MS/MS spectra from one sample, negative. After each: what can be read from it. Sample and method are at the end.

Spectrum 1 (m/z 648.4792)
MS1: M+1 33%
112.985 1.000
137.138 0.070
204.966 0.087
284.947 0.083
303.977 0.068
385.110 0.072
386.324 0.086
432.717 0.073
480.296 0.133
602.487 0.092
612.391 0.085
Ion formula C36H67NNaO7-; adduct and structure open. Another ion of the same compound would help confirm this. Eluted at 413 s. CE 35.

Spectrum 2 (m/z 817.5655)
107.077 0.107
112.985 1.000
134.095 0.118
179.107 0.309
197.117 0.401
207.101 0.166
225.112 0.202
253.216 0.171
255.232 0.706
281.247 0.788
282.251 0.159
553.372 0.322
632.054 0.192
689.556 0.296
Ion formula C41H83N2NaO10P-; adduct and structure open. Another ion of the same compound would help confirm this. Eluted at 412 s. CE 35.

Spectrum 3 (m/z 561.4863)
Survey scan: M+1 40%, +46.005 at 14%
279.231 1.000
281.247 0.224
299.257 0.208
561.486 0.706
Ion formula C36H65O4-; adduct and structure open. Eluted at 425 s. CE 35.

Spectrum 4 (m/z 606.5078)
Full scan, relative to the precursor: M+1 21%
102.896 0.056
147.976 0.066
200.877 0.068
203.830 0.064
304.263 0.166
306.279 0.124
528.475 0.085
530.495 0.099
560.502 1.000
Ion formula C37H68NO5-; adduct and structure open. Eluted at 426 s. CE 35.

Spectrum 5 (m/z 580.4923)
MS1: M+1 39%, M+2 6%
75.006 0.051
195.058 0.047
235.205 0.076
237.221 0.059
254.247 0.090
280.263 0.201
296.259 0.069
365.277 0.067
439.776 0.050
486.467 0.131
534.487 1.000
Ion formula C35H66NO5-; adduct and structure open. Eluted at 420 s. CE 35.

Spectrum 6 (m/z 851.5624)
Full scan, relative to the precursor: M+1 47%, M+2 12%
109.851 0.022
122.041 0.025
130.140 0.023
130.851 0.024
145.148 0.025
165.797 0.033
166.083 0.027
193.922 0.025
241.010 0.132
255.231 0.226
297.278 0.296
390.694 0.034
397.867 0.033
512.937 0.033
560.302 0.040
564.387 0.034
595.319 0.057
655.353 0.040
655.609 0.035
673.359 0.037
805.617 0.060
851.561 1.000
Level 3: PI 16:0_19:0 | C44H85O13P | [M-H]-. Eluted at 421 s. CE 35.

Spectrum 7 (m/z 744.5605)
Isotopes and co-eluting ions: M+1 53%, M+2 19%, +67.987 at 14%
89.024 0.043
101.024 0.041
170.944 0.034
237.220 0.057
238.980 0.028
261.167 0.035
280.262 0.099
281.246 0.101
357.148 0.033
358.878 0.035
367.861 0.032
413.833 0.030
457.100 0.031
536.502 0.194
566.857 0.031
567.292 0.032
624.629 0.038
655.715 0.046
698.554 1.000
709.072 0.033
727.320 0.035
Ion formula C41H78NO10-; adduct and structure open. Eluted at 410 s. CE 35.

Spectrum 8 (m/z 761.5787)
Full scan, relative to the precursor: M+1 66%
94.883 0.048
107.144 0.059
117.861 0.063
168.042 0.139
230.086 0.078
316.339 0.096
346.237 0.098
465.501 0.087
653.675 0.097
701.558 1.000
sphingomyelin; SM 35:1;O2; C40H81N2O6P; [M+HCOO]-. Eluted at 425 s. CE 35.

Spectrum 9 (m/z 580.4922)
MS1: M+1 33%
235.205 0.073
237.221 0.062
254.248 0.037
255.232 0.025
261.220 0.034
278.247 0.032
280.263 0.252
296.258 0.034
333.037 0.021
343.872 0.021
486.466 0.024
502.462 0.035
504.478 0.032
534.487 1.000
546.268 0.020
Ion formula C35H66NO5-; adduct and structure open. Likely class: Fatty Acyls. Eluted at 414 s. CE 35.

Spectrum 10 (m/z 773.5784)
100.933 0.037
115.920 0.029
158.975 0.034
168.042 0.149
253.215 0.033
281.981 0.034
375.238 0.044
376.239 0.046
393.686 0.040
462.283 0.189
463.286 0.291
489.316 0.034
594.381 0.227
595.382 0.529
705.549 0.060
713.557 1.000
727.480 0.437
[M+HCOO]- of SM 36:2;O2, C41H81N2O6P. Eluted at 403 s. CE 35.

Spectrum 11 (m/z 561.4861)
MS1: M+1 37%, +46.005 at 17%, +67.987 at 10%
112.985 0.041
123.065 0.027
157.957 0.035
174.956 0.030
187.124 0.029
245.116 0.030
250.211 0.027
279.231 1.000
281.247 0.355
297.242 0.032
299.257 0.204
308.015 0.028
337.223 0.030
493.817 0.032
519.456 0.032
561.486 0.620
Ion formula C36H65O4-; adduct and structure open. Eluted at 428 s. CE 35.

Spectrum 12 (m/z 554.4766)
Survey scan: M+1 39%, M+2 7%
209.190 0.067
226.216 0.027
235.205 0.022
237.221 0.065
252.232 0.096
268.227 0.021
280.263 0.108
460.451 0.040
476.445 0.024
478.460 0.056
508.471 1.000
Ion formula C33H64NO5-; adduct and structure open. Likely class: Sphingolipids. Eluted at 401 s. CE 35.

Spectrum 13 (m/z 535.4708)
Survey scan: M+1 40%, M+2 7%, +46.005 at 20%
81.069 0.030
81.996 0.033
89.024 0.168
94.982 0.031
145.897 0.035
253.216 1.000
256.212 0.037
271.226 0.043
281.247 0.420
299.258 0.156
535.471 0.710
Ion formula C34H63O4-; adduct and structure open. Eluted at 416 s. CE 35.

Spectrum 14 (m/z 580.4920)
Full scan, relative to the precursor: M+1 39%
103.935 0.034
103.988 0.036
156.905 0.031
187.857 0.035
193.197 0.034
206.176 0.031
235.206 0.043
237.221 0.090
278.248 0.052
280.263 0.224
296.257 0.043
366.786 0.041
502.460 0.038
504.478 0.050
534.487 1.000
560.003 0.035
Ion formula C35H66NO5-; adduct and structure open. Likely class: Fatty Acyls. Eluted at 417 s. CE 35.

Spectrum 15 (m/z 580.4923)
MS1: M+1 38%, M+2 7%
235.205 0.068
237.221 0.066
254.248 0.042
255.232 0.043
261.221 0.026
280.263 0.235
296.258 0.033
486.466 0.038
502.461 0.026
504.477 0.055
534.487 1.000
Ion formula C35H66NO5-; adduct and structure open. Likely class: Fatty Acyls. Eluted at 409 s. CE 35.

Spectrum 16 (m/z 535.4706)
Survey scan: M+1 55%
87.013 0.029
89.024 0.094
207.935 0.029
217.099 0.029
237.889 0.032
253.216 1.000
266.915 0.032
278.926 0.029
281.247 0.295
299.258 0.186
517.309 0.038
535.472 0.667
Ion formula C34H63O4-; adduct and structure open. Likely class: Fatty Acyls. Eluted at 410 s. CE 35.

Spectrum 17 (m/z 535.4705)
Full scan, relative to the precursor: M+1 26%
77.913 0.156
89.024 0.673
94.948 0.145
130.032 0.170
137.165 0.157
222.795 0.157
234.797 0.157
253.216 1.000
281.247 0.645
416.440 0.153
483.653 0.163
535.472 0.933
Ion formula C34H63O4-; adduct and structure open. Likely class: Fatty Acyls. Eluted at 419 s. CE 35.

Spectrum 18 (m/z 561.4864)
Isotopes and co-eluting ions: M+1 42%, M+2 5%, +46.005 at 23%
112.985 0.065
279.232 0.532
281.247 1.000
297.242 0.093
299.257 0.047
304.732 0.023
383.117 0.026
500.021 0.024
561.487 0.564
Ion formula C36H65O4-; adduct and structure open. Likely class: Fatty Acyls. Eluted at 431 s. CE 35.

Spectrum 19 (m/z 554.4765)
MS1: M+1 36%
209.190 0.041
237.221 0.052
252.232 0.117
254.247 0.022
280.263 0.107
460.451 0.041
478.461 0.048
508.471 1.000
Ion formula C33H64NO5-; adduct and structure open. Eluted at 408 s. CE 35.

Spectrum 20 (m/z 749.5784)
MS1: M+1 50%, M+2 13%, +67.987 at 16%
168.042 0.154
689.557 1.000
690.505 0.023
sphingomyelin; SM 34:0;O2; C39H81N2O6P; [M+HCOO]-. Eluted at 414 s. CE 35.

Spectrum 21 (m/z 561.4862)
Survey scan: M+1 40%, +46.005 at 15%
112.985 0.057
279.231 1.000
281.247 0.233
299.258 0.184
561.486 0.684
Ion formula C36H65O4-; adduct and structure open. Likely class: Fatty Acyls. Eluted at 419 s. CE 35.

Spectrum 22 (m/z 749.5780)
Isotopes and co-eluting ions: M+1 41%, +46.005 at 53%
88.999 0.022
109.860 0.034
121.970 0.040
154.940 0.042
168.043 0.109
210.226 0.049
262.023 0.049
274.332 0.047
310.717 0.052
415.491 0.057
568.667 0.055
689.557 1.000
Level 3: SM 34:0;O2 | C39H81N2O6P | [M+HCOO]-. Eluted at 417 s. CE 35.

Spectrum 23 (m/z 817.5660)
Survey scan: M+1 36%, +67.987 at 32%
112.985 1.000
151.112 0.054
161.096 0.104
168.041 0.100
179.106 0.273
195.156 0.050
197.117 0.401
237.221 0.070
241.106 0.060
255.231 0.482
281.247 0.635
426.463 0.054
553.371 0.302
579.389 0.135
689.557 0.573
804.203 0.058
Ion formula C41H83N2NaO10P-; adduct and structure open. Another ion of the same compound would help confirm this. Eluted at 406 s. CE 35.

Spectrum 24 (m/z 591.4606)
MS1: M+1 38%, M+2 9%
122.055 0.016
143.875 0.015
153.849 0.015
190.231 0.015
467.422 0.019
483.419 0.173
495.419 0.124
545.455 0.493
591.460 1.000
Ion formula C36H63O6-; adduct and structure open. Likely class: Prenol lipids. Eluted at 431 s. CE 35.

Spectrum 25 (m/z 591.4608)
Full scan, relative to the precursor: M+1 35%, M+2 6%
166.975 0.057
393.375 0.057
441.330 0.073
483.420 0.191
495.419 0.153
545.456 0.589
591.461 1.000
Ion formula C36H63O6-; adduct and structure open. Likely class: Prenol lipids. Eluted at 427 s. CE 35.

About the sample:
Instrument: Obitrap ID-X Tribrid
Run type: pooled QC
Method: HILIC, negative ESI, metabolomics
This injection: material: Bone
Dataset: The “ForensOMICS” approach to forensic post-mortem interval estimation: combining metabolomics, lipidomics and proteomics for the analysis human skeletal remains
